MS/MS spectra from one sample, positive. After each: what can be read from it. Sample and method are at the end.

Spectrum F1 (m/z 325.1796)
High [over 33%]	83.0498 [C5H7O+]; 159.0805 [C11H11O+ (loss of C10H14O2)]; 185.0961 [C13H13O+ (loss of C8H12O2)]; 211.1118 [C15H15O+ (loss of C6H10O2)]; 226.1351 [C16H18O+•]; 325.1800 [precursor]
Mid [8 to 33%]	93.0704 [C7H9+]; 135.0805 [C9H11O+ (loss of C12H14O2)]; 225.1273 [C16H17O+ (loss of C5H8O2)]; 227.1426 [C16H19O+ (loss of C5H6O2)]
What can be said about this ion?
Composition C21H25O3+; not identified further. (p = 0.99). Collision energy 27.5.

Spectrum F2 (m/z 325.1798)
High [over 33%]	81.0342 [C5H5O+]; 325.1842 [precursor]
Mid [8 to 33%]	83.0498 [C5H7O+]; 93.0705 [C7H9+]; 95.0861 [C7H11+]; 157.1012 [C12H13+ (loss of C9H12O3)]; 199.1119 [C14H15O+ (loss of C7H10O2)]; 211.1118 [C15H15O+ (loss of C6H10O2)]; 213.1274 [C15H17O+ (loss of C6H8O2)]; 239.1429 [C17H19O+ (loss of C4H6O2)]
What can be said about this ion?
Composition C21H25O3+; not identified further. (p = 0.99). Collision energy 27.5.

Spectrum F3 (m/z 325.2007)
High [over 33%]	67.0551 [C5H7+]; 81.0706 [C6H9+]; 93.0704 [C7H9+]; 95.0497 [C6H7O+]; 95.0860 [C7H11+]; 107.0860 [C8H11+]; 109.1015 [C8H13+]; 135.0806 [C9H11O+ (loss of C9H18O4)]; 137.0961 [C9H13O+ (loss of C9H16O4)]; 325.2003 [precursor]
What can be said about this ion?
Likely formula C18H28O5 ([M+H]+, ion C18H29O5+). (p = 0.74). Collision energy 27.5.

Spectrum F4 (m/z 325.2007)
High [over 33%]	69.0343 [C4H5O+]; 79.0550 [C6H7+]; 81.0705 [C6H9+]; 95.0496 [C6H7O+]; 107.0859 [C8H11+]; 109.0651 [C7H9O+]; 109.1015 [C8H13+]; 135.0805 [C9H11O+ (loss of C9H18O4)]; 137.0962 [C9H13O+ (loss of C9H16O4)]; 325.2008 [precursor]
Best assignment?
Likely formula C18H28O5 ([M+H]+, ion C18H29O5+). (p = 0.74). Collision energy 27.5.

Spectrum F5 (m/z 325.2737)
High [over 33%]	55.0551 [C4H7+]; 69.0707 [C5H9+]; 81.0706 [C6H9+]; 95.0861 [C7H11+]; 97.1017 [C7H13+]; 109.1015 [C8H13+]
Mid [8 to 33%]	67.0550 [C5H7+]; 123.1170 [C9H15+]; 307.2633 [C20H35O2+ (loss of H2O)]; 325.2732 [precursor]
Identity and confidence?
Composition C20H37O3+; not identified further. (p = 1.00). Collision energy 27.5.

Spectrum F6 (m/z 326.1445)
High [over 33%]	59.0500 [C3H7O+]; 98.9847; 115.0394 [C5H7O3+]; 129.0549 [C6H9O3+ (loss of C6H15NO6)]; 147.0653 [C6H11O4+ (loss of C6H13NO5)]
Mid [8 to 33%]	85.0290 [C4H5O2+]; 87.0446 [C4H7O2+]; 101.0603 [C5H9O2+]
Low [up to 8%]	107.0498 [C7H7O+]; 174.9927
What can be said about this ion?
Likely formula C12H20O9 ([M+NH4]+, ion C12H24NO9+). (p = 0.98). Collision energy 27.5.

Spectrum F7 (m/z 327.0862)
High [over 33%]	175.0390 [C10H7O3+ (loss of C8H8O3)]; 327.0865 [precursor]
Mid [8 to 33%]	91.0548 [C7H7+]; 98.9846; 123.0442 [C7H7O2+]; 147.0441 [C9H7O2+ (loss of C9H8O4)]; 163.0391 [C9H7O3+ (loss of C9H8O3)]; 176.0465; 189.0547 [C11H9O3+ (loss of C7H6O3)]; 205.0495 [C11H9O4+ (loss of C7H6O2)]
Annotation?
Composition C18H15O6+; not identified further. (p = 1.00). Collision energy 27.5.

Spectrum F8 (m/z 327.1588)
High [over 33%]	98.9846; 107.0495 [C7H7O+]; 163.0753 [C10H11O2+ (piece *Oc1ccc(C=CC)cc1OC)]
Mid [8 to 33%]	91.0548 [C7H7+ benzyl/tropylium]; 103.0547 [C8H7+]; 115.0545 [C9H7+]; 135.0805 [C9H11O+ (loss of C11H12O3)]; 137.0598 [C8H9O2+ (loss of C12H14O2)]; 164.0832 [C10H12O2+•]; 203.1066 [C13H15O2+ (loss of C7H8O2)]
Which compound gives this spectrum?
Level 2: 4-[(1S,2S)-1-hydroxy-2-[2-methoxy-4-[(E)-prop-1-enyl]phenoxy]propyl]-2-methoxyphenol | C20H24O5 | [M+H-H2O]+ | CC=Cc1ccc(OC(C)C(O)c2ccc(O)c(OC)c2)c(OC)c1. Collision energy 27.5.

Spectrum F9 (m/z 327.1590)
High [over 33%]	133.0649 [C9H9O+ (loss of C11H14O3)]; 137.0598 [C8H9O2+ (loss of C12H14O2)]; 163.0754 [C10H11O2+ (loss of C10H12O2)]
Mid [8 to 33%]	98.9847; 103.0547 [C8H7+]; 105.0703 [C8H9+]; 131.0493 [C9H7O+ (loss of C11H16O3)]; 135.0805 [C9H11O+ (loss of C11H12O3)]; 151.0754 [C9H11O2+ (loss of C11H12O2)]; 295.1328 [C19H19O3+ (loss of CH4O)]
Annotation?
Composition C20H23O4+; not identified further. (p = 1.00). Collision energy 27.5.
Chance of each structure: Secoisolariciresinol, COc1cc(CC(CO)C(CO)Cc2ccc(O)c(OC)c2)ccc1O as [M+H-2H2O]+ (30%); COc1ccc2c(c1)CC(C1COc3ccc(OC)cc3C1)CO2 as [M+H]+ (3%); not listed (67%)

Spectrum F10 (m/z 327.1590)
High [over 33%]	133.0649 [C9H9O+ (loss of C11H14O3)]; 137.0598 [C8H9O2+ (loss of C12H14O2)]; 163.0754 [C10H11O2+ (loss of C10H12O2)]
Mid [8 to 33%]	98.9847; 103.0547 [C8H7+]; 105.0703 [C8H9+]; 131.0493 [C9H7O+ (loss of C11H16O3)]; 135.0805 [C9H11O+ (loss of C11H12O3)]; 151.0755 [C9H11O2+ (loss of C11H12O2)]; 295.1324 [C19H19O3+ (loss of CH4O)]
What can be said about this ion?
Composition C20H23O4+; not identified further. (p = 1.00). Collision energy 27.5.
Chance of each structure: Secoisolariciresinol, COc1cc(CC(CO)C(CO)Cc2ccc(O)c(OC)c2)ccc1O as [M+H-2H2O]+ (30%); COc1ccc2c(c1)CC(C1COc3ccc(OC)cc3C1)CO2 as [M+H]+ (3%); not listed (67%)

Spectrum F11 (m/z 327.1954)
High [over 33%]	81.0342 [C5H5O+]; 83.0498 [C5H7O+]; 98.9846; 109.0652 [C7H9O+]; 145.1014 [C11H13+ (loss of C10H14O3)]; 159.0806 [C11H11O+ (loss of C10H16O2)]; 187.1118 [C13H15O+ (loss of C8H12O2)]; 213.1276 [C15H17O+ (loss of C6H10O2)]; 228.1508 [C16H20O+•]; 327.1958 [precursor]
Best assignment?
Composition C21H27O3+; not identified further. (p = 1.00). Collision energy 27.5.

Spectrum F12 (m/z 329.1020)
High [over 33%]	211.0754 [C14H11O2+ (loss of C4H6O4)]; 239.0703 [C15H11O3+ (loss of C3H6O3)]; 267.0652 [C16H11O4+ (loss of C2H6O2)]; 297.0758 [C17H13O5+ (loss of CH4O)]; 329.1015 [precursor]
Mid [8 to 33%]	98.9847; 168.0571 [C12H8O+•]; 183.0805 [C13H11O+ (loss of C5H6O5)]; 196.0519 [C13H8O2+•]; 314.0781 [C17H14O6+•]
Annotation?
Composition C18H17O6+; not identified further. (p = 1.00). Collision energy 27.5.

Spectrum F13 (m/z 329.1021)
High [over 33%]	98.9847; 211.0753 [C14H11O2+ (loss of C4H6O4)]; 239.0702 [C15H11O3+ (loss of C3H6O3)]; 267.0652 [C16H11O4+ (loss of C2H6O2)]; 297.0757 [C17H13O5+ (loss of CH4O)]; 329.1014 [precursor]
Mid [8 to 33%]	168.0571 [C12H8O+•]; 183.0805 [C13H11O+ (loss of C5H6O5)]; 196.0520 [C13H8O2+•]; 314.0777
What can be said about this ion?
Composition C18H17O6+; not identified further. (p = 1.00). Collision energy 27.5.

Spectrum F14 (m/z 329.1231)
High [over 33%]	107.0495 [C7H7O+]
Mid [8 to 33%]	79.0549 [C6H7+]; 98.9847; 131.0493 [C9H7O+ (loss of C6H14O7)]; 149.0598 [C9H9O2+ (loss of C6H12O6)]
Low [up to 8%]	85.0290; 103.0543 [C8H7+]; 108.0528
Identity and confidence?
Likely formula C15H20O8 ([M+H]+, ion C15H21O8+). (p = 1.00). Collision energy 27.5.
Chance of each structure for C15H20O8 [M+H]+: O=C(O)CC(OC1OC(CO)C(O)C(O)C1O)c1ccccc1 (in silico) (11%); Dihydromelilotoside, O=C(O)CCc1ccccc1OC1OC(CO)C(O)C(O)C1O (4%); not listed (85%)

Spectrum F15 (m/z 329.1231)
High [over 33%]	107.0495 [C7H7O+]
Mid [8 to 33%]	79.0549 [C6H7+]; 131.0493 [C9H7O+ (loss of C6H14O7)]; 149.0598 [C9H9O2+ (loss of C6H12O6)]
Low [up to 8%]	85.0289 [C4H5O2+]; 98.9847; 108.0528; 145.0648; 149.0963 [C10H13O+ (loss of C5H8O7)]; 173.0598 [C11H9O2+ (loss of C4H12O6)]
What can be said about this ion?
Likely formula C15H20O8 ([M+H]+, ion C15H21O8+). (p = 0.99). Collision energy 27.5.
Chance of each structure for C15H20O8 [M+H]+: O=C(O)CC(OC1OC(CO)C(O)C(O)C1O)c1ccccc1 (in silico) (11%); Dihydromelilotoside, O=C(O)CCc1ccccc1OC1OC(CO)C(O)C(O)C1O (4%); not listed (85%)

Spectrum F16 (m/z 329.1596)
High [over 33%]	107.0496 [C7H7O+]
Mid [8 to 33%]	85.0291 [C4H5O2+]; 98.9847; 149.0964 [C10H13O+ (loss of C6H12O6)]
Low [up to 8%]	79.0549 [C6H7+]; 131.0493 [C9H7O+ (loss of C7H18O6)]; 137.0599; 145.0650 [C10H9O+ (loss of C6H16O6)]; 149.0600 [C9H9O2+ (loss of C7H16O5)]; 173.0598 [C11H9O2+ (loss of C5H16O5)]
Which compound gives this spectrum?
Likely formula C16H24O7 ([M+H]+, ion C16H25O7+). (p = 0.95). Collision energy 27.5.
Chance of each structure for C16H24O7 [M+H]+: Rhododendrin, CC(CCc1ccc(O)cc1)OC1OC(CO)C(O)C(O)C1O (47%); CC(O)CCc1ccc(OC2OC(CO)C(O)C(O)C2O)cc1 (10%); not listed (43%)

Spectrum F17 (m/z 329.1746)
High [over 33%]	98.9847; 265.1223 [C18H17O2+ (loss of C2H8O2)]
Mid [8 to 33%]	209.0597; 223.0753; 227.0703 [C14H11O3+ (loss of C6H14O)]; 297.1485 [C19H21O3+ (loss of CH4O)]
Low [up to 8%]	174.9923; 241.0857 [C15H13O3+ (loss of C5H12O)]; 266.1258; 329.1736 [precursor]
Which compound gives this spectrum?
Likely formula C20H24O4 ([M+H]+, ion C20H25O4+). (p = 0.94). Collision energy 27.5.

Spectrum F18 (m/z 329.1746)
High [over 33%]	98.9847; 265.1223 [C18H17O2+ (loss of C2H8O2)]
Mid [8 to 33%]	209.0597; 223.0753; 227.0703 [C14H11O3+ (loss of C6H14O)]; 297.1485 [C19H21O3+ (loss of CH4O)]
Low [up to 8%]	174.9923; 241.0857 [C15H13O3+ (loss of C5H12O)]; 266.1258; 329.1736 [precursor]
Annotation?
Likely formula C20H24O4 ([M+H]+, ion C20H25O4+). (p = 0.94). Collision energy 27.5.

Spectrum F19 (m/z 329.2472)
High [over 33%]	107.0859 [C8H11+]; 329.2474 [precursor]
Mid [8 to 33%]	81.0706 [C6H9+]; 93.0704 [C7H9+]; 95.0861 [C7H11+]; 105.0703 [C8H9+]; 109.1015 [C8H13+]; 119.0858 [C9H11+]; 121.1014 [C9H13+]; 159.1170 [C12H15+ (loss of C10H18O2)]
Which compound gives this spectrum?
Composition C22H33O2+; not identified further. (p = 1.00). Collision energy 27.5.

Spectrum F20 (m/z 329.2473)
High [over 33%]	81.0706 [C6H9+]; 93.0705 [C7H9+]; 95.0861 [C7H11+]; 98.9847; 105.0704 [C8H9+]; 107.0859 [C8H11+]; 109.1016 [C8H13+]; 121.1014 [C9H13+]; 135.1170 [C10H15+ (loss of C12H18O2)]; 329.2478 [precursor]
What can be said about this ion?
Composition C22H33O2+; not identified further. (p = 1.00). Collision energy 27.5.

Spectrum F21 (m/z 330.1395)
High [over 33%]	69.0343 [C4H5O+]; 85.0291 [C4H5O2+]; 87.0447 [C4H7O2+]; 97.0290 [C5H5O2+]; 98.9847; 115.0393 [C5H7O3+]; 133.0497 [C5H9O4+ (loss of C6H15NO6)]
Mid [8 to 33%]	57.0344 [C3H5O+]; 127.0393 [C6H7O3+]; 145.0495 [C6H9O4+ (loss of C5H15NO6)]
Best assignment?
Likely formula C11H20O10 ([M+NH4]+, ion C11H24NO10+). (p = 0.95). Collision energy 27.5.
Chance of each structure for C11H20O10 [M+NH4]+: OCC1(O)COC(OCC2OC(O)C(O)C(O)C2O)C1O (19%); OCC1OC(OC2OCC(O)(CO)C2O)C(O)C(O)C1O (16%); not listed (65%)

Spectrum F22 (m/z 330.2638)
High [over 33%]	55.0551 [C4H7+]; 83.0862 [C6H11+]; 97.1017 [C7H13+]; 98.9847; 125.0964 [C8H13O+]; 189.1122 [C9H17O4+ (loss of C9H19N)]; 277.2162 [C18H29O2+ (loss of 2 H2O + NH3)]
Mid [8 to 33%]	79.0550 [C6H7+]; 81.0705 [C6H9+]; 107.0860 [C8H11+]
What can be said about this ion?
Likely formula C18H32O4 ([M+NH4]+, ion C18H36NO4+). (p = 0.96). Collision energy 27.5.

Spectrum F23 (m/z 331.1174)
High [over 33%]	301.0713 [C16H13O6+ (loss of C2H6)]; 316.0939 [C17H16O6+•]; 331.1175 [precursor]
Mid [8 to 33%]	91.0549 [C7H7+]; 227.0703 [C14H11O3+ (loss of C4H8O3)]; 255.0653 [C15H11O4+ (loss of C3H8O2)]; 270.0886 [C16H14O4+•]; 273.0759 [C15H13O5+ (loss of C3H6O)]; 283.0602 [C16H11O5+ (loss of C2H8O)]; 300.0989 [C17H16O5+•]
Annotation?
Likely formula C18H18O6 ([M+H]+, ion C18H19O6+). (p = 0.98). Collision energy 27.5.

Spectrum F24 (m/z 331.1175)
High [over 33%]	301.0713 [C16H13O6+ (loss of C2H6)]; 316.0938 [C17H16O6+•]; 331.1173 [precursor]
Mid [8 to 33%]	227.0701 [C14H11O3+ (loss of C4H8O3)]; 240.0418 [C14H8O4+•]; 255.0652 [C15H11O4+ (loss of C3H8O2)]; 270.0884 [C16H14O4+•]; 273.0757 [C15H13O5+ (loss of C3H6O)]; 283.0599 [C16H11O5+ (loss of C2H8O)]; 300.0988 [C17H16O5+•]
Identity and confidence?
Likely formula C18H18O6 ([M+H]+, ion C18H19O6+). (p = 0.98). Collision energy 27.5.

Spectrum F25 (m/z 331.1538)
High [over 33%]	91.0548 [C7H7+]; 137.0597 [C8H9O2+ (loss of C11H14O3)]; 151.0754 [C9H11O2+ (loss of C10H12O3)]; 189.0910 [C12H13O2+ (loss of C7H10O3)]; 227.1066 [C15H15O2+ (loss of C4H8O3)]; 255.1016 [C16H15O3+ (loss of C3H8O2)]; 287.1277 [C17H19O4+ (loss of C2H4O)]
Mid [8 to 33%]	119.0494 [C8H7O+]; 195.0806 [C14H11O+ (loss of C5H12O4)]; 285.1117 [C17H17O4+ (loss of C2H6O)]
Annotation?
Composition C19H23O5+; not identified further. (p = 1.00). Collision energy 27.5.

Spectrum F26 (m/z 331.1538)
High [over 33%]	91.0548 [C7H7+]; 137.0597 [C8H9O2+ (loss of C11H14O3)]; 151.0754 [C9H11O2+ (loss of C10H12O3)]; 189.0910 [C12H13O2+ (loss of C7H10O3)]; 227.1065 [C15H15O2+ (loss of C4H8O3)]; 255.1015 [C16H15O3+ (loss of C3H8O2)]; 287.1277 [C17H19O4+ (loss of C2H4O)]
Mid [8 to 33%]	98.9846; 163.0754 [C10H11O2+ (loss of C9H12O3)]; 195.0804 [C14H11O+ (loss of C5H12O4)]
Identity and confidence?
Composition C19H23O5+; not identified further. (p = 1.00). Collision energy 27.5.

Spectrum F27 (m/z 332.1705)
High [over 33%]	85.0290 [C4H5O2+]; 108.0811; 125.0601 [C7H9O2+]; 152.0706 [C8H10NO2+ (loss of C7H16O5)]; 279.1228 [C15H19O5+ (loss of 2 H2O + NH3)]; 297.1333 [C15H21O6+ (loss of H2O + NH3)]; 314.1239
Mid [8 to 33%]	97.0654 [C6H9O+]; 98.9846; 215.1072 [C14H15O2+ (loss of CH11NO5)]
Best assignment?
Composition C15H26NO7+; not identified further. (p = 0.97). Collision energy 27.5.

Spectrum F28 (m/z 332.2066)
High [over 33%]	71.0499 [C4H7O+]; 81.0706 [C6H9+]; 85.0290 [C4H5O2+]
Mid [8 to 33%]	69.0343 [C4H5O+]; 85.0654 [C5H9O+]; 93.0703 [C7H9+]; 97.0290 [C5H5O2+]; 127.0389 [C6H7O3+]; 135.1171 [C10H15+ (loss of C6H15NO6)]; 145.0495 [C6H9O4+ (loss of C10H21NO2)]
Annotation?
Likely formula C16H26O6 ([M+NH4]+, ion C16H30NO6+). (p = 0.99). Collision energy 27.5.

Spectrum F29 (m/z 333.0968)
High [over 33%]	303.0499 [C15H11O7+ (loss of C2H6)]; 318.0735 [C16H14O7+•]; 333.0970 [precursor]
Mid [8 to 33%]	229.0496 [C13H9O4+ (loss of C4H8O3)]; 257.0445 [C14H9O5+ (loss of C3H8O2)]; 275.0551 [C14H11O6+ (loss of C3H6O)]; 285.0394 [C15H9O6+ (loss of C2H8O)]; 300.0629 [C16H12O6+•]
Low [up to 8%]	243.0655 [C14H11O4+ (loss of C3H6O3)]; 271.0604 [C15H11O5+ (loss of C2H6O2)]
What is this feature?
Likely formula C17H16O7 ([M+H]+, ion C17H17O7+). Class: Benzopyrans. (p = 0.99). Collision energy 27.5.

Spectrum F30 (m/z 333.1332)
High [over 33%]	137.0598 [C8H9O2+ (loss of C10H12O4)]; 167.0704 [C9H11O3+ (loss of C9H10O3)]; 288.0991 [C16H16O5+•]
Mid [8 to 33%]	122.0367; 123.0444 [C7H7O2+]
Low [up to 8%]	107.0861 [C8H11+]; 135.1168 [C10H15+ (loss of C8H6O6)]; 153.1271 [C10H17O+ (loss of C8H4O5)]; 227.0698 [C14H11O3+ (loss of C4H10O3)]; 303.1215
Identity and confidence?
Composition C18H21O6+; not identified further. (p = 0.99). Collision energy 27.5.

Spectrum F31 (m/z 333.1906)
High [over 33%]	69.0343 [C4H5O+]; 71.0499 [C4H7O+]; 85.0290 [C4H5O2+]; 127.1120 [C8H15O+]; 171.1380 [C10H19O2+ (loss of C6H10O5)]; 219.0289; 318.0369
Mid [8 to 33%]	57.0708 [C4H9+]; 97.0290 [C5H5O2+]; 153.1277 [C10H17O+ (loss of C6H12O6)]
Best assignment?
Composition C16H29O7+; not identified further. (p = 0.99). Collision energy 27.5.

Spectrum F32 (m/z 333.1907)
High [over 33%]	79.0549 [C6H7+]; 85.0290 [C4H5O2+]; 93.0705 [C7H9+]; 107.0860 [C8H11+]; 135.1169 [C10H15+ (loss of C6H14O7)]
Mid [8 to 33%]	81.0706 [C6H9+]; 91.0548 [C7H7+]; 97.0290 [C5H5O2+]; 127.0391 [C6H7O3+]; 133.1011 [C10H13+]
Annotation?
Likely formula C16H28O7 ([M+H]+, ion C16H29O7+). Class: Prenol lipids. (p = 0.96). Collision energy 27.5.

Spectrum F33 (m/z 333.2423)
High [over 33%]	81.0706 [C6H9+]; 93.0705 [C7H9+]; 95.0861 [C7H11+]; 105.0703 [C8H9+]; 107.0860 [C8H11+]; 119.0858 [C9H11+]; 121.0651 [C8H9O+]; 121.1014 [C9H13+]; 297.2213 [C21H29O+ (loss of 2 H2O)]; 333.2425 [precursor]
Best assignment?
Composition C21H33O3+; not identified further. Class: Steroids and steroid derivatives. (p = 1.00). Collision energy 27.5.
Chance of each structure for C21H32O3 [M+H]+: CC(O)C1CCC2C3CCC4=CC(=O)CC(O)C4(C)C3CCC12C (13%); C=C1C(=CC=C2CCCC3(C)C2CCC3C(C)O)CC(O)CC1O (4%); not listed (83%)

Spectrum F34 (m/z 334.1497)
High [over 33%]	137.0599 [C8H9O2+ (loss of C6H15NO6)]
Mid [8 to 33%]	85.0292 [C4H5O2+]; 91.0548 [C7H7+]; 145.0496 [C6H9O4+ (loss of C8H15NO4)]
Low [up to 8%]	69.0344 [C4H5O+]; 97.0291 [C5H5O2+]; 119.0496 [C8H7O+]; 127.0393; 155.0706 [C8H11O3+ (loss of C6H13NO5)]; 180.0870
What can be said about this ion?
Likely formula C14H20O8 ([M+NH4]+, ion C14H24NO8+). Class: Organooxygen compounds. (p = 0.99). Collision energy 27.5.
Chance of each structure for C14H20O8 [M+NH4]+: 2-Hydroxy-4-(2-hydroxyethyl)phenyl-beta-D-glucopyranoside, OCCc1ccc(OC2OC(CO)C(O)C(O)C2O)c(O)c1 (20%); Cimidahurinine, OCCc1ccc(O)c(OC2OC(CO)C(O)C(O)C2O)c1 (9%); not listed (71%)

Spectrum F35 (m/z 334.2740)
High [over 33%]	72.0452 [C3H6NO+]; 165.1275 [C11H17O+ (loss of C10H19NO)]; 236.2009 [C15H26NO+ (loss of C6H10O)]; 319.1128; 334.2738 [precursor]
Mid [8 to 33%]	67.0551 [C5H7+]; 81.0705 [C6H9+]; 95.0497 [C6H7O+]; 95.0861 [C7H11+]; 109.0652 [C7H9O+]
What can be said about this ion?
Composition C21H36NO2+; not identified further. (p = 0.97). Collision energy 27.5.

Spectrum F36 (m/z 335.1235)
High [over 33%]	271.1076 [C15H15N2O3+ (loss of CH2O2 + H2O)]; 287.1024 [C15H15N2O4+ (loss of CH4O2)]
Mid [8 to 33%]	200.0706 [C12H10NO2+ (loss of C4H9NO4)]; 215.1177 [C13H15N2O+ (loss of C3H4O5)]; 229.0972 [C13H13N2O2+ (loss of C3H6O4)]; 243.1129 [C14H15N2O2+ (loss of C2H4O4)]; 245.0921 [C13H13N2O3+ (loss of C3H6O3)]; 281.0919 [C16H13N2O3+ (loss of 3 H2O)]; 299.1024 [C16H15N2O4+ (loss of 2 H2O)]; 317.1133 [C16H17N2O5+ (loss of H2O)]
Which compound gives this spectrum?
Likely formula C16H18N2O6 ([M+H]+, ion C16H19N2O6+). (p = 0.83). Collision energy 27.5.

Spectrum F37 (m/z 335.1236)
High [over 33%]	69.0707 [C5H9+]; 150.0551 [C8H8NO2+ (loss of C8H11NO4)]
Mid [8 to 33%]	97.0653 [C6H9O+]; 122.0603 [C7H8NO+]; 166.0500 [C8H8NO3+ (loss of C8H11NO3)]; 218.1176 [C13H16NO2+ (loss of C3H3NO4)]; 228.1019 [C14H14NO2+ (loss of C2H5NO4)]; 246.1124 [C14H16NO3+ (loss of C2H3NO3)]; 317.1131 [C16H17N2O5+ (loss of H2O)]; 335.1236 [precursor]
Annotation?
Composition C16H19N2O6+; not identified further. (p = 0.95). Collision energy 27.5.

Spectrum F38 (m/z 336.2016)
High [over 33%]	57.0344 [C3H5O+]; 121.1015 [C9H13+]; 139.1118 [C9H15O+ (loss of C6H15NO6)]
Mid [8 to 33%]	93.0704 [C7H9+]
Low [up to 8%]	69.0344; 79.0551; 85.0290 [C4H5O2+]; 95.0862; 97.0295; 140.1151
Best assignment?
Likely formula C15H26O7 ([M+NH4]+, ion C15H30NO7+). (p = 0.99). Collision energy 27.5.

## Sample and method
Study organism: Schisandra chinensis
Mass spectrometer: Q Exactive
Dataset: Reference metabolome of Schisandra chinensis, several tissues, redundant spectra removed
